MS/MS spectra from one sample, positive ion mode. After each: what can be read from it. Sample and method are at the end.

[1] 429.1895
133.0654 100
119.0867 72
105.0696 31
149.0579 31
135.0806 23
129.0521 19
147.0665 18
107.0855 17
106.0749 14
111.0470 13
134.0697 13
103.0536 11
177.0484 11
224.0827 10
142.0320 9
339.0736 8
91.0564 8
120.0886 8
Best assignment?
Composition C24H29O7+; not identified further. Elutes at 252 s.
Fragment ions: 103.0536: C8H7+; 105.0696: C8H9+; 107.0855: C8H11+; 133.0654: C9H9O+; 135.0806: C9H11O+

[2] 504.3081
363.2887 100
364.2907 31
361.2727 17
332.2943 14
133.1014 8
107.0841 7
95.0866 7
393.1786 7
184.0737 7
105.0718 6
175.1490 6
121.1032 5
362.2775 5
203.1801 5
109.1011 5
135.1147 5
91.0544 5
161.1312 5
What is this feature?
Composition C25H47NO7P+; not identified further. Elutes at 351 s.
Fragment ions: 91.0544: C7H7+; 107.0841: C8H11+; 109.1011: C8H13+; 133.1014: C10H13+; 161.1312: C12H17+; 175.1490: C13H19+; 203.1801: C15H23+; 332.2943: C22H38NO+; 361.2727: C23H37O3+; 363.2887: C23H39O3+

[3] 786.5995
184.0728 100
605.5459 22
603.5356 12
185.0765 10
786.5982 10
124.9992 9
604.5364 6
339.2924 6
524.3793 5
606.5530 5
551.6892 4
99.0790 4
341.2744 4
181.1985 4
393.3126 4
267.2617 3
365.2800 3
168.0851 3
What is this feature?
PC 36:2, C44H84NO8P, [M+H]+; phosphatidylcholine by its class-specific fragments. Elutes at 373 s.
Fragment ions: 124.9992: C2H6O4P+; 184.0728: C5H15NO4P+; 604.5364: C35H75NO4P+; 605.5459: C39H73O4+; 606.5530: C35H77NO4P+; 786.5982: C44H85NO8P+ precursor

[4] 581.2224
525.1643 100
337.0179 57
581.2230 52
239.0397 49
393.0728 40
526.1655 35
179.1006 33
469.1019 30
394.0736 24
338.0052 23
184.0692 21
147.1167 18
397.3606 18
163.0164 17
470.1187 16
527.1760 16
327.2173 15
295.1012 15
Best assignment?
Formula C32H31F3N2O5 ([M+H]+), rings plus double bonds: 17. No structure assigned. Elutes at 511 s.
Fragment ions: 179.1006: C6H15N2O4+; 393.0728: C23H12F3O3+; 469.1019: C24H16F3N2O5+; 470.1187: C25H19F3NO5+; 525.1643: C28H24F3N2O5+; 527.1760: C28H26F3N2O5+; 581.2230: C32H32F3N2O5+ precursor

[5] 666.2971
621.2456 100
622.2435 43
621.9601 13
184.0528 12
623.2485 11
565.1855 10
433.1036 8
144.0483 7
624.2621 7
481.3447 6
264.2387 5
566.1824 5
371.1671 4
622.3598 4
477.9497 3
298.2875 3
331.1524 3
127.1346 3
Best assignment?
No annotation. Elutes at 578 s.

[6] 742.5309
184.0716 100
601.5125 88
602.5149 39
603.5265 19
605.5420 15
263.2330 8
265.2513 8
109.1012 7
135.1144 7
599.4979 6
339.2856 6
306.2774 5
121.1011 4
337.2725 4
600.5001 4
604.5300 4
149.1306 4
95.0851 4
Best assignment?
Composition C41H77NO8P+; not identified further. Likely class: Glycerophospholipids. Elutes at 734 s.
Fragment ions: 109.1012: C8H13+; 121.1011: C9H13+; 184.0716: C5H15NO4P+; 265.2513: C18H33O+; 306.2774: C20H36NO+; 339.2856: C21H39O3+

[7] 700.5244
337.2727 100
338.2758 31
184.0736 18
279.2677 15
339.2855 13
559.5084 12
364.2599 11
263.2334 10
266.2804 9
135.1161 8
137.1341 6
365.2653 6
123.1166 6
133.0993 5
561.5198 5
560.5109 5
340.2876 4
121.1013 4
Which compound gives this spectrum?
Composition C39H75NO7P+; not identified further. Likely class: Glycerophospholipids. Elutes at 741 s.
Fragment ions: 121.1013: C9H13+; 123.1166: C9H15+; 135.1161: C10H15+; 279.2677: C19H35O+; 337.2727: C21H37O3+; 339.2855: C21H39O3+; 365.2653: C22H37O4+; 559.5084: C37H67O3+; 561.5198: C37H69O3+

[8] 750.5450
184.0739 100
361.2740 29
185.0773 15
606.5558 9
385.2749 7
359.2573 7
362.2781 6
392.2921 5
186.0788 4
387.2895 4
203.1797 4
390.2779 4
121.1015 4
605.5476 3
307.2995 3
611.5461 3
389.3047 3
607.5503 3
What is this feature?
Composition C43H77NO7P+; not identified further. Elutes at 750 s.
Fragment ions: 203.1797: C15H23+; 359.2573: C23H35O3+; 361.2740: C23H37O3+; 387.2895: C25H39O3+

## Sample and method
Organism or sample type: Homo sapiens
Mass spectrometer: maXis
Material: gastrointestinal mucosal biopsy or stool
Method: organic extract, maXis
Study: Human dataset
MassIVE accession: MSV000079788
